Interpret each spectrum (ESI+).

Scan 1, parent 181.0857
dominant: [121.0647 [C8H9O+ loss of C2H4O2]; 139.0750 [C8H11O2+ loss of C2H2O]; 181.0855 [C10H13O3+ precursor]]
intermediate: [107.0490 [C7H7O+ loss of C3H6O2]; 111.0803 [C7H11O+ loss of C3H2O2]; 149.0594 [C9H9O2+ loss of CH4O]; 166.0778; 176.9805]
minor: [55.0181; 93.0696 [C7H9+ loss of C3H4O3]; 95.0489 [C6H7O+ loss of C4H6O2]; 135.0443; 135.0799 [C9H11O+ loss of CH2O2]; 140.0677; 165.0697]
What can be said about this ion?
Ion formula C10H13O3+; adduct and structure open. Confidence 1.00. RT 169 s.

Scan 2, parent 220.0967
dominant: [105.0698 [C8H9+ loss of C4H5NO3]; 174.0911 [C11H12NO+ loss of CH2O2]; 220.0965 [C12H14NO3+ precursor]]
intermediate: [107.0488 [C7H7O+ loss of C5H7NO2]; 120.0808 [C8H10N+ loss of C4H4O3]; 129.0699 [C10H9+ loss of C2H5NO3]; 130.0648 [C9H8N+ loss of C3H6O3]; 146.0960 [C10H12N+ loss of C2H2O3]; 156.0808 [C11H10N+ loss of CH2O2 + H2O]]
minor: [68.0497 [C4H6N+ loss of C8H8O3]; 72.0445 [C3H6NO+ loss of C9H8O2]; 79.0543 [C6H7+ loss of C6H7NO3]; 84.9595; 90.9765; 91.0543 [C7H7+ loss of C5H7NO3]; 103.0539 [C8H7+ loss of C4H7NO3]; 131.0489 [C9H7O+ loss of C3H7NO2]; 175.0943]
Which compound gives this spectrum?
Ion formula C12H14NO3+; adduct and structure open. Likely class: Carboxylic acids and derivatives. Confidence 0.99. RT 171 s.

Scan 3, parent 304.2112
dominant: [85.0284 [C4H5O2+]; 304.2109 [C15H30NO5+ precursor]]
intermediate: [60.0812 [C3H10N+]]
minor: [97.1009 [C7H13+]; 103.0386 [C4H7O3+]; 125.0961 [C8H13O+ loss of C7H17NO4]; 145.0494 [C6H9O4+ loss of C9H21NO]; 245.1384 [C12H21O5+ loss of C3H9N]]
Best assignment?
Level 3: CAR 8:0;O | C15H29NO5 | [M+H]+. Only the carbons, unsaturation and extra oxygens of the chain are known. RT 174 s.

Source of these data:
Species: Mus musculus
MS platform: Q Exactive
Preparation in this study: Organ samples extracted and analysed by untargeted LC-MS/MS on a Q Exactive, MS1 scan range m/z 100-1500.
Sex: female
Study: ABX 3D Mouse Plates 22-28
